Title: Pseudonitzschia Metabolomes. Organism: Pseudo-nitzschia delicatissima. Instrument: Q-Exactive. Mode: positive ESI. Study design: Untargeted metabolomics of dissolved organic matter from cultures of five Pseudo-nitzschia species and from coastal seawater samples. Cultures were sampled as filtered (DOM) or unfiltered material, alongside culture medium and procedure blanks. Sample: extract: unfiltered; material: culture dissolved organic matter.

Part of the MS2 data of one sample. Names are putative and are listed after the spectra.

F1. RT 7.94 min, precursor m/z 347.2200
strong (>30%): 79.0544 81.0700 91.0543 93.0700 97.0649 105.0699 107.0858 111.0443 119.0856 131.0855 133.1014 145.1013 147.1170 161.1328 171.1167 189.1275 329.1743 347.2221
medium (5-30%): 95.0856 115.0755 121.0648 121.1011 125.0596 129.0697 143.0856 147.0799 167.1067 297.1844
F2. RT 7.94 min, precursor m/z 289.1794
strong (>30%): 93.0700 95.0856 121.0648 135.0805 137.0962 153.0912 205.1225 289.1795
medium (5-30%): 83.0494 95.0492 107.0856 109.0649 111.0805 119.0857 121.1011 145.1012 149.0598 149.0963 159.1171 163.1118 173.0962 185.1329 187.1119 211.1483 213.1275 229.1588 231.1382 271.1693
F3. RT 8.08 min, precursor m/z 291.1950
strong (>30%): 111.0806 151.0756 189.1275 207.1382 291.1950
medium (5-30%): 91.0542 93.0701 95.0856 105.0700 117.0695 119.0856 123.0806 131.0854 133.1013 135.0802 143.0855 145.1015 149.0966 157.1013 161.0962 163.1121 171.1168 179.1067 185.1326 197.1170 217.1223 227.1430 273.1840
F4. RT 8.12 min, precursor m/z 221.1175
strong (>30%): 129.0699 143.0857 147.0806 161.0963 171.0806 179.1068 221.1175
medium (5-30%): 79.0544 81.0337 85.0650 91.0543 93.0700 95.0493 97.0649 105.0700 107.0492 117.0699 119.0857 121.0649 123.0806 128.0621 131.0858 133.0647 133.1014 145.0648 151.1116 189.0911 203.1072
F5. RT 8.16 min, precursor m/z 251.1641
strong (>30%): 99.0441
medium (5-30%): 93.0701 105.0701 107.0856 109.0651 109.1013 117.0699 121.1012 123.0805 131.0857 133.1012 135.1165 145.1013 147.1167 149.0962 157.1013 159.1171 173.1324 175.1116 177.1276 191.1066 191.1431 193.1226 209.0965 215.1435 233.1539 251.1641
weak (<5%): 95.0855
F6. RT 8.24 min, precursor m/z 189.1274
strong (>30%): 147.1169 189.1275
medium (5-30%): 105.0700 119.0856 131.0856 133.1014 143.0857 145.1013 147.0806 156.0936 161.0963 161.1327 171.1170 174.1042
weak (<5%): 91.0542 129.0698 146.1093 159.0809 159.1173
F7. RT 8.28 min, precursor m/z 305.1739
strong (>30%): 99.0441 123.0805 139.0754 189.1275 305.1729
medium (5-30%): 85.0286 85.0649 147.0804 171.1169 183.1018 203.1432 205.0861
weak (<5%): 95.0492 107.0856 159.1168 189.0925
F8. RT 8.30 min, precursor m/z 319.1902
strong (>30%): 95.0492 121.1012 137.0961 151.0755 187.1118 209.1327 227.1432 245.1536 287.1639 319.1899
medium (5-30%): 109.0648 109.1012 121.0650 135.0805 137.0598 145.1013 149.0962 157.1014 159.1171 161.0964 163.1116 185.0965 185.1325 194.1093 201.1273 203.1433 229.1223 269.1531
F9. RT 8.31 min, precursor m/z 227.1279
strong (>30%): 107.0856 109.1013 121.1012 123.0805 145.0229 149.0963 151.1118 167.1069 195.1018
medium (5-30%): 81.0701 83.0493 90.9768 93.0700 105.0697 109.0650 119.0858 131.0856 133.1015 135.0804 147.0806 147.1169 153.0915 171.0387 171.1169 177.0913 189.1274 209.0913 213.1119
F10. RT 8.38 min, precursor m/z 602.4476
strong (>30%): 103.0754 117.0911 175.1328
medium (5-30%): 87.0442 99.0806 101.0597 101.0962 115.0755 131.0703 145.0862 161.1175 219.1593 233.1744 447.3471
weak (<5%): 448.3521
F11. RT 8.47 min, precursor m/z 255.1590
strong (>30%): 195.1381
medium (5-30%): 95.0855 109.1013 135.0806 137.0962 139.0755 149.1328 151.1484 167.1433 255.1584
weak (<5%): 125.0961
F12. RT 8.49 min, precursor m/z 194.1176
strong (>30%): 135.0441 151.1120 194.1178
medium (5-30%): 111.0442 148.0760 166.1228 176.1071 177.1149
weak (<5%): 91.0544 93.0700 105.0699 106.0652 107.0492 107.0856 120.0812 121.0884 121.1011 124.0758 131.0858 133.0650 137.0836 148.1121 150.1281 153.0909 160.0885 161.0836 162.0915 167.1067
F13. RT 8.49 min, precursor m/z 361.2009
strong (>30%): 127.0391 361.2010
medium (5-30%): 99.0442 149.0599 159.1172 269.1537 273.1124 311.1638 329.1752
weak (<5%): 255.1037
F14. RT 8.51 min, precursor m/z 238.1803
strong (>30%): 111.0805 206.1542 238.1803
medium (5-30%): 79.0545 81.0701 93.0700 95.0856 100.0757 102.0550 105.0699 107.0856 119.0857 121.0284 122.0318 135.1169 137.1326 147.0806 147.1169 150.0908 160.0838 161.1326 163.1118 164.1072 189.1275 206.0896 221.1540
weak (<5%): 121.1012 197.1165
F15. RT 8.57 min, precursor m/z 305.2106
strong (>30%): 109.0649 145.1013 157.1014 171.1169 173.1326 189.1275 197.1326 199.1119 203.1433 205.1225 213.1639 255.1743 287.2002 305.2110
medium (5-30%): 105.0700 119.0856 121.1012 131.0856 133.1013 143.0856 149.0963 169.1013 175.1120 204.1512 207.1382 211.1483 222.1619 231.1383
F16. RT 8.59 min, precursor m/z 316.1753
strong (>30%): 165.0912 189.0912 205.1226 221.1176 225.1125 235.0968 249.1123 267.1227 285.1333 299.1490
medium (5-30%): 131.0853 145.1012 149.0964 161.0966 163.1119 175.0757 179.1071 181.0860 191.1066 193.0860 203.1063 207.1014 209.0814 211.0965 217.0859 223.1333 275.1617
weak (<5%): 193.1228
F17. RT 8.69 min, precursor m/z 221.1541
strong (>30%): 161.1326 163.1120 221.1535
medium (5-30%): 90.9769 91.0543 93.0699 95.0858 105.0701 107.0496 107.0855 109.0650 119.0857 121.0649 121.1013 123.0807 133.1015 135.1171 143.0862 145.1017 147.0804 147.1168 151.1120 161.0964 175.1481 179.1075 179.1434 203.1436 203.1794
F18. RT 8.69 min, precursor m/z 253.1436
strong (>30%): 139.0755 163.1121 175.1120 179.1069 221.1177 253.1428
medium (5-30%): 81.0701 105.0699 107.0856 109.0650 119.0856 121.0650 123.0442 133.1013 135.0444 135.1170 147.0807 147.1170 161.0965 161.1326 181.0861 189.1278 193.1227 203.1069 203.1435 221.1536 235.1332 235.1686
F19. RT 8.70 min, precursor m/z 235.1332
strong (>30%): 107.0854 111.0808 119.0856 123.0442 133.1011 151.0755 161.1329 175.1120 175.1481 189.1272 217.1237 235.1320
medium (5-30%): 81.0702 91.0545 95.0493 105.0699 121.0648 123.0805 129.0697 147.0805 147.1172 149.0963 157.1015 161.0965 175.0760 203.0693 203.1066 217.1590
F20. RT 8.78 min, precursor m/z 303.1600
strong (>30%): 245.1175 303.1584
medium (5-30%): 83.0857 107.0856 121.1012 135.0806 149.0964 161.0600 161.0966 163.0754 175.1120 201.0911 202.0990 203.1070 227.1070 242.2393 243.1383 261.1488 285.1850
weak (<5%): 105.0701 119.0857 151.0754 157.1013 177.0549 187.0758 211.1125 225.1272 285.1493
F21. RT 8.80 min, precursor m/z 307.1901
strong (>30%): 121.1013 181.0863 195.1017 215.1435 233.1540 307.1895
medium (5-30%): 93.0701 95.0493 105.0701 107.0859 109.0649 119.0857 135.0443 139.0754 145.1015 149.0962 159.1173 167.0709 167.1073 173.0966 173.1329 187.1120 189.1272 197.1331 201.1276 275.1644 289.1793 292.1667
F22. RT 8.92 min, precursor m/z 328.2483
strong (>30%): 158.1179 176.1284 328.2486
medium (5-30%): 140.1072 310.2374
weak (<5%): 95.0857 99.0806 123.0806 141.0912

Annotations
F1 (347.2200): C21H31O4+; most likely C21H30O4 as [M+H]+. No structure assigned.
Peak formulas, by exact mass: 79.0544 C6H7+ | 81.0700 C6H9+ | 91.0543 C7H7+ | 93.0700 C7H9+ | 95.0856 C7H11+ | 97.0649 C6H9O+ | 105.0699 C8H9+ | 107.0858 C8H11+ | 111.0443 C6H7O2+ | 115.0755 C6H11O2+ | 119.0856 C9H11+ | 121.0648 C8H9O+ | 121.1011 C9H13+ | 125.0596 C7H9O2+ | 129.0697 C10H9+ | 131.0855 C10H11+ | 133.1014 C10H13+ | 143.0856 C11H11+ | 145.1013 C11H13+ | 147.0799 C10H11O+ | 147.1170 C11H15+ | 161.1328 C12H17+ (C9H14O4 lost) | 167.1067 C10H15O2+ (C11H16O2 lost) | 171.1167 C13H15+ (C8H16O4 lost) | 189.1275 C13H17O+ (C8H14O3 lost) | 297.1844 C20H25O2+ (CH6O2 lost) | 347.2221 C21H31O4+ precursor
F2 (289.1794): Ion formula C18H25O3+; adduct and structure open.
Peak formulas, by exact mass: 83.0494 C5H7O+ | 93.0700 C7H9+ (C11H16O3 lost) | 95.0492 C6H7O+ (C12H18O2 lost) | 95.0856 C7H11+ (C11H14O3 lost) | 107.0856 C8H11+ (C10H14O3 lost) | 109.0649 C7H9O+ (C11H16O2 lost) | 111.0805 C7H11O+ (C11H14O2 lost) | 119.0857 C9H11+ (C9H14O3 lost) | 121.0648 C8H9O+ (C10H16O2 lost) | 121.1011 C9H13+ (C9H12O3 lost) | 135.0805 C9H11O+ (C9H14O2 lost) | 137.0962 C9H13O+ (C9H12O2 lost) | 145.1012 C11H13+ (C7H12O3 lost) | 149.0598 C9H9O2+ (C9H16O lost) | 149.0963 C10H13O+ (C8H12O2 lost) | 153.0912 C9H13O2+ (C9H12O lost) | 159.1171 C12H15+ (C6H10O3 lost) | 163.1118 C11H15O+ (C7H10O2 lost) | 173.0962 C12H13O+ (C6H12O2 lost) | 185.1329 C14H17+ (C4H8O3 lost) | 187.1119 C13H15O+ (C5H10O2 lost) | 205.1225 C13H17O2+ (C5H8O lost) | 211.1483 C16H19+ (C2H6O3 lost) | 213.1275 C15H17O+ (C3H8O2 lost) | 229.1588 C16H21O+ (C2H4O2 lost) | 231.1382 C15H19O2+ (C3H6O lost) | 271.1693 C18H23O2+ (H2O lost) | 289.1795 C18H25O3+ precursor
F3 (291.1950): Ion formula C18H27O3+; adduct and structure open.
Peak formulas, by exact mass: 91.0542 C7H7+ | 93.0701 C7H9+ (C11H18O3 lost) | 95.0856 C7H11+ (C11H16O3 lost) | 105.0700 C8H9+ (C10H18O3 lost) | 111.0806 C7H11O+ (C11H16O2 lost) | 117.0695 C9H9+ (C9H18O3 lost) | 119.0856 C9H11+ (C9H16O3 lost) | 123.0806 C8H11O+ (C10H16O2 lost) | 131.0854 C10H11+ (C8H16O3 lost) | 133.1013 C10H13+ (C8H14O3 lost) | 135.0802 C9H11O+ (C9H16O2 lost) | 143.0855 C11H11+ (C7H16O3 lost) | 145.1015 C11H13+ (C7H14O3 lost) | 149.0966 C10H13O+ (C8H14O2 lost) | 151.0756 C9H11O2+ (C9H16O lost) | 157.1013 C12H13+ (C6H14O3 lost) | 161.0962 C11H13O+ (C7H14O2 lost) | 163.1121 C11H15O+ (C7H12O2 lost) | 171.1168 C13H15+ (C5H12O3 lost) | 179.1067 C11H15O2+ (C7H12O lost) | 185.1326 C14H17+ (C4H10O3 lost) | 189.1275 C13H17O+ (C5H10O2 lost) | 197.1170 C11H17O3+ (C7H10 lost) | 207.1382 C13H19O2+ (C5H8O lost) | 217.1223 C14H17O2+ (C4H10O lost) | 227.1430 C16H19O+ (C2H8O2 lost) | 273.1840 C18H25O2+ (H2O lost) | 291.1950 C18H27O3+ precursor
F4 (221.1175): Ion formula C13H17O3+; adduct and structure open.
Peak formulas, by exact mass: 79.0544 C6H7+ (C7H10O3 lost) | 81.0337 C5H5O+ (C8H12O2 lost) | 85.0650 C5H9O+ (C8H8O2 lost) | 91.0543 C7H7+ (C6H10O3 lost) | 93.0700 C7H9+ (C6H8O3 lost) | 95.0493 C6H7O+ (C7H10O2 lost) | 97.0649 C6H9O+ (C7H8O2 lost) | 105.0700 C8H9+ (C5H8O3 lost) | 107.0492 C7H7O+ (C6H10O2 lost) | 117.0699 C9H9+ (C4H8O3 lost) | 119.0857 C9H11+ (C4H6O3 lost) | 121.0649 C8H9O+ (C5H8O2 lost) | 123.0806 C8H11O+ (C5H6O2 lost) | 128.0621 C10H8+• | 129.0699 C10H9+ (C3H8O3 lost) | 131.0858 C10H11+ (C3H6O3 lost) | 133.0647 C9H9O+ (C4H8O2 lost) | 133.1014 C10H13+ (C3H4O3 lost) | 143.0857 C11H11+ (C2H6O3 lost) | 145.0648 C10H9O+ (C3H8O2 lost) | 147.0806 C10H11O+ (C3H6O2 lost) | 151.1116 C10H15O+ (C3H2O2 lost) | 161.0963 C11H13O+ (C2H4O2 lost) | 171.0806 C12H11O+ (CH6O2 lost) | 179.1068 C11H15O2+ (C2H2O lost) | 189.0911 C12H13O2+ (CH4O lost) | 203.1072 C13H15O2+ (H2O lost) | 221.1175 C13H17O3+ precursor
F5 (251.1641): C15H23O3+; most likely C15H22O3 as [M+H]+. No structure assigned.
Peak formulas, by exact mass: 93.0701 C7H9+ (C8H14O3 lost) | 95.0855 C7H11+ (C8H12O3 lost) | 99.0441 C5H7O2+ (C10H16O lost) | 105.0701 C8H9+ (C7H14O3 lost) | 107.0856 C8H11+ (C7H12O3 lost) | 109.0651 C7H9O+ (C8H14O2 lost) | 109.1013 C8H13+ (C7H10O3 lost) | 117.0699 C9H9+ (C6H14O3 lost) | 121.1012 C9H13+ (C6H10O3 lost) | 123.0805 C8H11O+ (C7H12O2 lost) | 131.0857 C10H11+ (C5H12O3 lost) | 133.1012 C10H13+ (C5H10O3 lost) | 135.1165 C10H15+ (C5H8O3 lost) | 145.1013 C11H13+ (C4H10O3 lost) | 147.1167 C11H15+ (C4H8O3 lost) | 149.0962 C10H13O+ (C5H10O2 lost) | 157.1013 C12H13+ (C3H10O3 lost) | 159.1171 C12H15+ (C3H8O3 lost) | 173.1324 C13H17+ (C2H6O3 lost) | 175.1116 C12H15O+ (C3H8O2 lost) | 177.1276 C12H17O+ (C3H6O2 lost) | 191.1066 C12H15O2+ (C3H8O lost) | 191.1431 C13H19O+ (C2H4O2 lost) | 193.1226 C12H17O2+ (C3H6O lost) | 215.1435 C15H19O+ (2 H2O lost) | 233.1539 C15H21O2+ (H2O lost) | 251.1641 C15H23O3+ precursor
F6 (189.1274): Ion formula C13H17O+; adduct and structure open.
Peak formulas, by exact mass: 91.0542 C7H7+ (C6H10O lost) | 105.0700 C8H9+ (C5H8O lost) | 119.0856 C9H11+ (C4H6O lost) | 129.0698 C10H9+ (C3H8O lost) | 131.0856 C10H11+ (C3H6O lost) | 133.1014 C10H13+ (C3H4O lost) | 143.0857 C11H11+ (C2H6O lost) | 145.1013 C11H13+ (C2H4O lost) | 147.0806 C10H11O+ (C3H6 lost) | 147.1169 C11H15+ (C2H2O lost) | 156.0936 C12H12+• | 159.0809 C11H11O+ (C2H6 lost) | 159.1173 C12H15+ (CH2O lost) | 161.0963 C11H13O+ (C2H4 lost) | 161.1327 C12H17+ (CO lost) | 171.1170 C13H15+ (H2O lost) | 174.1042 C12H14O+• | 189.1275 C13H17O+ precursor
F7 (305.1739): Ion formula C18H25O4+; adduct and structure open.
Peak formulas, by exact mass: 85.0286 C4H5O2+ | 85.0649 C5H9O+ | 95.0492 C6H7O+ | 99.0441 C5H7O2+ | 107.0856 C8H11+ (C10H14O4 lost) | 123.0805 C8H11O+ (C10H14O3 lost) | 139.0754 C8H11O2+ (C10H14O2 lost) | 147.0804 C10H11O+ (C8H14O3 lost) | 159.1168 C12H15+ (C6H10O4 lost) | 171.1169 C13H15+ (C5H10O4 lost) | 183.1018 C10H15O3+ (C8H10O lost) | 189.1275 C13H17O+ (C5H8O3 lost) | 203.1432 C14H19O+ (C4H6O3 lost) | 205.0861 C12H13O3+ (C6H12O lost) | 305.1729 C18H25O4+ precursor
F8 (319.1902): Ion formula C19H27O4+; adduct and structure open.
Peak formulas, by exact mass: 95.0492 C6H7O+ | 109.0648 C7H9O+ | 109.1012 C8H13+ | 121.0650 C8H9O+ (C11H18O3 lost) | 121.1012 C9H13+ (C10H14O4 lost) | 135.0805 C9H11O+ (C10H16O3 lost) | 137.0598 C8H9O2+ (C11H18O2 lost) | 137.0961 C9H13O+ (C10H14O3 lost) | 145.1013 C11H13+ (C8H14O4 lost) | 149.0962 C10H13O+ (C9H14O3 lost) | 151.0755 C9H11O2+ (C10H16O2 lost) | 157.1014 C12H13+ (C7H14O4 lost) | 159.1171 C12H15+ (C7H12O4 lost) | 161.0964 C11H13O+ (C8H14O3 lost) | 163.1116 C11H15O+ (C8H12O3 lost) | 185.0965 C13H13O+ (C6H14O3 lost) | 185.1325 C14H17+ (C5H10O4 lost) | 187.1118 C13H15O+ (C6H12O3 lost) | 201.1273 C14H17O+ (C5H10O3 lost) | 203.1433 C14H19O+ (C5H8O3 lost) | 209.1327 C16H17+ (C3H10O4 lost) | 227.1432 C16H19O+ (C3H8O3 lost) | 229.1223 C15H17O2+ (C4H10O2 lost) | 245.1536 C16H21O2+ (C3H6O2 lost) | 269.1531 C18H21O2+ (CH6O2 lost) | 287.1639 C18H23O3+ (CH4O lost) | 319.1899 C19H27O4+ precursor
F9 (227.1279): C12H19O4+; most likely C12H18O4 as [M+H]+. No structure assigned.
Peak formulas, by exact mass: 81.0701 C6H9+ (C6H10O4 lost) | 83.0493 C5H7O+ (C7H12O3 lost) | 93.0700 C7H9+ (C5H10O4 lost) | 105.0697 C8H9+ (C4H10O4 lost) | 107.0856 C8H11+ (C4H8O4 lost) | 109.0650 C7H9O+ (C5H10O3 lost) | 109.1013 C8H13+ (C4H6O4 lost) | 119.0858 C9H11+ (C3H8O4 lost) | 121.1012 C9H13+ (C3H6O4 lost) | 123.0805 C8H11O+ (C4H8O3 lost) | 131.0856 C10H11+ (C2H8O4 lost) | 133.1015 C10H13+ (C2H6O4 lost) | 135.0804 C9H11O+ (C3H8O3 lost) | 147.0806 C10H11O+ (C2H8O3 lost) | 147.1169 C11H15+ (CH4O4 lost) | 149.0963 C10H13O+ (C2H6O3 lost) | 151.1118 C10H15O+ (C2H4O3 lost) | 153.0915 C9H13O2+ (C3H6O2 lost) | 167.1069 C10H15O2+ (C2H4O2 lost) | 177.0913 C11H13O2+ (CH6O2 lost) | 195.1018 C11H15O3+ (CH4O lost) | 213.1119 C11H17O4+ (CH2 lost)
F10 (602.4476): C29H64NO11+; most likely C29H60O11 as [M+NH4]+. No structure assigned.
Peak formulas, by exact mass: 87.0442 C4H7O2+ | 99.0806 C6H11O+ | 101.0597 C5H9O2+ | 101.0962 C6H13O+ | 103.0754 C5H11O2+ | 115.0755 C6H11O2+ | 117.0911 C6H13O2+ | 131.0703 C6H11O3+ | 145.0862 C7H13O3+ | 161.1175 C8H17O3+ | 175.1328 C9H19O3+ | 219.1593 C11H23O4+ | 233.1744 C12H25O4+
F11 (255.1590): Ion formula C14H23O4+; adduct and structure open.
Peak formulas, by exact mass: 95.0855 C7H11+ (C7H12O4 lost) | 109.1013 C8H13+ (C6H10O4 lost) | 125.0961 C8H13O+ (C6H10O3 lost) | 135.0806 C9H11O+ (C5H12O3 lost) | 137.0962 C9H13O+ (C5H10O3 lost) | 139.0755 C8H11O2+ (C6H12O2 lost) | 149.1328 C11H17+ (C3H6O4 lost) | 151.1484 C11H19+ (C3H4O4 lost) | 167.1433 C11H19O+ (C3H4O3 lost) | 195.1381 C12H19O2+ (C2H4O2 lost) | 255.1584 C14H23O4+ precursor
F12 (194.1176): C11H16NO2+; most likely C11H15NO2 as [M+H]+. No structure assigned.
Peak formulas, by exact mass: 91.0544 C7H7+ (C4H9NO2 lost) | 93.0700 C7H9+ (C4H7NO2 lost) | 105.0699 C8H9+ (C3H7NO2 lost) | 106.0652 C7H8N+ (C4H8O2 lost) | 107.0492 C7H7O+ (C4H9NO lost) | 107.0856 C8H11+ (C3H5NO2 lost) | 111.0442 C6H7O2+ (C5H9N lost) | 120.0812 C8H10N+ (C3H6O2 lost) | 121.1011 C9H13+ (C2H3NO2 lost) | 124.0758 C7H10NO+ (C4H6O lost) | 131.0858 C10H11+ (CH5NO2 lost) | 133.0650 C9H9O+ (C2H7NO lost) | 135.0441 C8H7O2+ (C3H9N lost) | 148.0760 C9H10NO+ (C2H6O lost) | 148.1121 C10H14N+ (CH2O2 lost) | 150.1281 C10H16N+ (CO2 lost) | 151.1120 C10H15O+ (HNCO lost) | 153.0909 C9H13O2+ (C2H3N lost) | 162.0915 C10H12NO+ (CH4O lost) | 166.1228 C10H16NO+ (CO lost) | 167.1067 C10H15O2+ (HCN lost) | 176.1071 C11H14NO+ (H2O lost) | 194.1178 C11H16NO2+ precursor
F13 (361.2009): Ion formula C21H29O5+; adduct and structure open.
Peak formulas, by exact mass: 99.0442 C5H7O2+ | 127.0391 C6H7O3+ | 149.0599 C9H9O2+ | 159.1172 C12H15+ | 269.1537 C18H21O2+ (C3H8O3 lost) | 273.1124 C16H17O4+ (C5H12O lost) | 311.1638 C20H23O3+ (CH6O2 lost) | 329.1752 C20H25O4+ (CH4O lost) | 361.2010 C21H29O5+ precursor
F14 (238.1803): Ion formula C14H24NO2+; adduct and structure open.
Peak formulas, by exact mass: 79.0545 C6H7+ (C8H17NO2 lost) | 81.0701 C6H9+ (C8H15NO2 lost) | 93.0700 C7H9+ (C7H15NO2 lost) | 95.0856 C7H11+ (C7H13NO2 lost) | 100.0757 C5H10NO+ (C9H14O lost) | 102.0550 C4H8NO2+ (C10H16 lost) | 105.0699 C8H9+ (C6H15NO2 lost) | 107.0856 C8H11+ (C6H13NO2 lost) | 111.0805 C7H11O+ (C7H13NO lost) | 119.0857 C9H11+ (C5H13NO2 lost) | 121.0284 C7H5O2+ (C7H19N lost) | 121.1012 C9H13+ (C5H11NO2 lost) | 135.1169 C10H15+ (C4H9NO2 lost) | 137.1326 C10H17+ (C4H7NO2 lost) | 147.1169 C11H15+ (C3H9NO2 lost) | 150.0908 C9H12NO+ (C5H12O lost) | 161.1326 C12H17+ (C2H7NO2 lost) | 163.1118 C11H15O+ (C3H9NO lost) | 164.1072 C10H14NO+ (C4H10O lost) | 189.1275 C13H17O+ (CH7NO lost) | 206.1542 C13H20NO+ (CH4O lost) | 221.1540 C14H21O2+ (NH3 lost) | 238.1803 C14H24NO2+ precursor
F15 (305.2106): Ion formula C19H29O3+; adduct and structure open.
Peak formulas, by exact mass: 105.0700 C8H9+ | 109.0649 C7H9O+ (C12H20O2 lost) | 119.0856 C9H11+ (C10H18O3 lost) | 121.1012 C9H13+ (C10H16O3 lost) | 131.0856 C10H11+ (C9H18O3 lost) | 133.1013 C10H13+ (C9H16O3 lost) | 143.0856 C11H11+ (C8H18O3 lost) | 145.1013 C11H13+ (C8H16O3 lost) | 149.0963 C10H13O+ (C9H16O2 lost) | 157.1014 C12H13+ (C7H16O3 lost) | 171.1169 C13H15+ (C6H14O3 lost) | 173.1326 C13H17+ (C6H12O3 lost) | 175.1120 C12H15O+ (C7H14O2 lost) | 189.1275 C13H17O+ (C6H12O2 lost) | 203.1433 C14H19O+ (C5H10O2 lost) | 204.1512 C14H20O+• | 205.1225 C13H17O2+ (C6H12O lost) | 207.1382 C13H19O2+ (C6H10O lost) | 211.1483 C16H19+ (C3H10O3 lost) | 213.1639 C16H21+ (C3H8O3 lost) | 222.1619 C14H22O2+• | 231.1383 C15H19O2+ (C4H10O lost) | 255.1743 C18H23O+ (CH6O2 lost) | 287.2002 C19H27O2+ (H2O lost) | 305.2110 C19H29O3+ precursor
F16 (316.1753): C15H26NO6+; most likely C15H22O6 as [M+NH4]+. No structure assigned.
Peak formulas, by exact mass: 131.0853 C10H11+ (C5H15NO6 lost) | 145.1012 C11H13+ (C4H13NO6 lost) | 149.0964 C10H13O+ (C5H13NO5 lost) | 161.0966 C11H13O+ (C4H13NO5 lost) | 163.1119 C11H15O+ (C4H11NO5 lost) | 165.0912 C10H13O2+ (C5H13NO4 lost) | 179.1071 C11H15O2+ (C4H11NO4 lost) | 181.0860 C10H13O3+ (C5H13NO3 lost) | 189.0912 C12H13O2+ (C3H13NO4 lost) | 191.1066 C12H15O2+ (C3H11NO4 lost) | 193.1228 C12H17O2+ (C3H9NO4 lost) | 203.1063 C13H15O2+ (C2H11NO4 lost) | 205.1226 C13H17O2+ (C2H9NO4 lost) | 207.1014 C12H15O3+ (C3H11NO3 lost) | 211.0965 C11H15O4+ (C4H11NO2 lost) | 217.0859 C13H13O3+ (C2H13NO3 lost) | 221.1176 C13H17O3+ (C2H9NO3 lost) | 223.1333 C13H19O3+ (C2H7NO3 lost) | 225.1125 C12H17O4+ (C3H9NO2 lost) | 235.0968 C13H15O4+ (C2H11NO2 lost) | 249.1123 C14H17O4+ (CH9NO2 lost) | 267.1227 C14H19O5+ (CH7NO lost) | 285.1333 C14H21O6+ (CH5N lost) | 299.1490 C15H23O6+ (NH3 lost)
F17 (221.1541): Ion formula C14H21O2+; adduct and structure open. Co-elutes with F18, which gives this ion as a fragment: possibly formed in the source.
Peak formulas, by exact mass: 91.0543 C7H7+ (C7H14O2 lost) | 93.0699 C7H9+ (C7H12O2 lost) | 95.0858 C7H11+ (C7H10O2 lost) | 105.0701 C8H9+ (C6H12O2 lost) | 107.0496 C7H7O+ (C7H14O lost) | 107.0855 C8H11+ (C6H10O2 lost) | 109.0650 C7H9O+ (C7H12O lost) | 119.0857 C9H11+ (C5H10O2 lost) | 121.0649 C8H9O+ (C6H12O lost) | 121.1013 C9H13+ (C5H8O2 lost) | 123.0807 C8H11O+ (C6H10O lost) | 133.1015 C10H13+ (C4H8O2 lost) | 135.1171 C10H15+ (C4H6O2 lost) | 143.0862 C11H11+ (C3H10O2 lost) | 145.1017 C11H13+ (C3H8O2 lost) | 147.0804 C10H11O+ (C4H10O lost) | 147.1168 C11H15+ (C3H6O2 lost) | 151.1120 C10H15O+ (C4H6O lost) | 161.0964 C11H13O+ (C3H8O lost) | 161.1326 C12H17+ (C2H4O2 lost) | 163.1120 C11H15O+ (C3H6O lost) | 175.1481 C13H19+ (CH2O2 lost) | 179.1075 C11H15O2+ (C3H6 lost) | 179.1434 C12H19O+ (C2H2O lost) | 203.1436 C14H19O+ (H2O lost) | 221.1535 C14H21O2+ precursor
F18 (253.1436): Ion formula C14H21O4+; adduct and structure open.
Peak formulas, by exact mass: 81.0701 C6H9+ (C8H12O4 lost) | 105.0699 C8H9+ (C6H12O4 lost) | 107.0856 C8H11+ (C6H10O4 lost) | 109.0650 C7H9O+ (C7H12O3 lost) | 119.0856 C9H11+ (C5H10O4 lost) | 121.0650 C8H9O+ (C6H12O3 lost) | 123.0442 C7H7O2+ (C7H14O2 lost) | 133.1013 C10H13+ (C4H8O4 lost) | 135.0444 C8H7O2+ (C6H14O2 lost) | 135.1170 C10H15+ (C4H6O4 lost) | 139.0755 C8H11O2+ (C6H10O2 lost) | 147.0807 C10H11O+ (C4H10O3 lost) | 147.1170 C11H15+ (C3H6O4 lost) | 161.0965 C11H13O+ (C3H8O3 lost) | 161.1326 C12H17+ (C2H4O4 lost) | 163.1121 C11H15O+ (C3H6O3 lost) | 175.1120 C12H15O+ (C2H6O3 lost) | 179.1069 C11H15O2+ (C3H6O2 lost) | 181.0861 C10H13O3+ (C4H8O lost) | 189.1278 C13H17O+ (CH2O2 + H2O lost) | 193.1227 C12H17O2+ (C2H4O2 lost) | 203.1069 C13H15O2+ (CH6O2 lost) | 221.1177 C13H17O3+ (CH4O lost) | 235.1332 C14H19O3+ (H2O lost) | 253.1428 C14H21O4+ precursor
F19 (235.1332): Ion formula C14H19O3+; adduct and structure open. Co-elutes with F18, which gives this ion as a fragment: possibly formed in the source.
Peak formulas, by exact mass: 81.0702 C6H9+ (C8H10O3 lost) | 91.0545 C7H7+ (C7H12O3 lost) | 95.0493 C6H7O+ (C8H12O2 lost) | 105.0699 C8H9+ (C6H10O3 lost) | 107.0854 C8H11+ (C6H8O3 lost) | 111.0808 C7H11O+ (C7H8O2 lost) | 119.0856 C9H11+ (C5H8O3 lost) | 121.0648 C8H9O+ (C6H10O2 lost) | 123.0442 C7H7O2+ (C7H12O lost) | 123.0805 C8H11O+ (C6H8O2 lost) | 129.0697 C10H9+ (C4H10O3 lost) | 133.1011 C10H13+ (C4H6O3 lost) | 147.0805 C10H11O+ (C4H8O2 lost) | 147.1172 C11H15+ (C3H4O3 lost) | 149.0963 C10H13O+ (C4H6O2 lost) | 151.0755 C9H11O2+ (C5H8O lost) | 157.1015 C12H13+ (C2H6O3 lost) | 161.0965 C11H13O+ (C3H6O2 lost) | 161.1329 C12H17+ (C2H2O3 lost) | 175.0760 C11H11O2+ (C3H8O lost) | 175.1120 C12H15O+ (C2H4O2 lost) | 189.1272 C13H17O+ (CH2O2 lost) | 203.1066 C13H15O2+ (CH4O lost) | 235.1320 C14H19O3+ precursor
F20 (303.1600): Ion formula C18H23O4+; adduct and structure open.
Peak formulas, by exact mass: 83.0857 C6H11+ | 105.0701 C8H9+ (C10H14O4 lost) | 107.0856 C8H11+ (C10H12O4 lost) | 119.0857 C9H11+ (C9H12O4 lost) | 121.1012 C9H13+ (C9H10O4 lost) | 135.0806 C9H11O+ (C9H12O3 lost) | 149.0964 C10H13O+ (C8H10O3 lost) | 151.0754 C9H11O2+ (C9H12O2 lost) | 157.1013 C12H13+ (C6H10O4 lost) | 161.0600 C10H9O2+ (C8H14O2 lost) | 161.0966 C11H13O+ (C7H10O3 lost) | 163.0754 C10H11O2+ (C8H12O2 lost) | 175.1120 C12H15O+ (C6H8O3 lost) | 177.0549 C10H9O3+ (C8H14O lost) | 187.0758 C12H11O2+ (C6H12O2 lost) | 201.0911 C13H13O2+ (C5H10O2 lost) | 202.0990 C13H14O2+• | 203.1070 C13H15O2+ (C5H8O2 lost) | 211.1125 C15H15O+ (C3H8O3 lost) | 225.1272 C16H17O+ (C2H6O3 lost) | 227.1070 C15H15O2+ (C3H8O2 lost) | 243.1383 C16H19O2+ (C2H4O2 lost) | 245.1175 C15H17O3+ (C3H6O lost) | 261.1488 C16H21O3+ (C2H2O lost) | 285.1493 C18H21O3+ (H2O lost) | 303.1584 C18H23O4+ precursor
F21 (307.1901): Ion formula C18H27O4+; adduct and structure open.
Peak formulas, by exact mass: 93.0701 C7H9+ | 95.0493 C6H7O+ | 105.0701 C8H9+ | 107.0859 C8H11+ | 109.0649 C7H9O+ (C11H18O3 lost) | 119.0857 C9H11+ (C9H16O4 lost) | 121.1013 C9H13+ (C9H14O4 lost) | 135.0443 C8H7O2+ (C10H20O2 lost) | 139.0754 C8H11O2+ (C10H16O2 lost) | 145.1015 C11H13+ (C7H14O4 lost) | 149.0962 C10H13O+ (C8H14O3 lost) | 159.1173 C12H15+ (C6H12O4 lost) | 167.0709 C9H11O3+ (C9H16O lost) | 167.1073 C10H15O2+ (C8H12O2 lost) | 173.0966 C12H13O+ (C6H14O3 lost) | 173.1329 C13H17+ (C5H10O4 lost) | 181.0863 C10H13O3+ (C8H14O lost) | 187.1120 C13H15O+ (C5H12O3 lost) | 189.1272 C13H17O+ (C5H10O3 lost) | 195.1017 C11H15O3+ (C7H12O lost) | 197.1331 C15H17+ (C3H10O4 lost) | 201.1276 C14H17O+ (C4H10O3 lost) | 215.1435 C15H19O+ (C3H8O3 lost) | 233.1540 C15H21O2+ (C3H6O2 lost) | 275.1644 C17H23O3+ (CH4O lost) | 289.1793 C18H25O3+ (H2O lost) | 292.1667 C17H24O4+• | 307.1895 C18H27O4+ precursor
F22 (328.2483): Level 2: C18H33NO4 | [M+H]+ | C(C)(C)CC1NC(=O)CCCCCCCC(C)OC(=O)CC1O.
Peak formulas, by exact mass: 123.0806 C8H11O+ | 140.1072 C8H14NO+ (C10H20O3 lost) | 158.1179 C8H16NO2+ (C10H18O2 lost) | 176.1284 C8H18NO3+ (C10H16O lost) | 310.2374 C18H32NO3+ (H2O lost) | 328.2486 C18H34NO4+ precursor
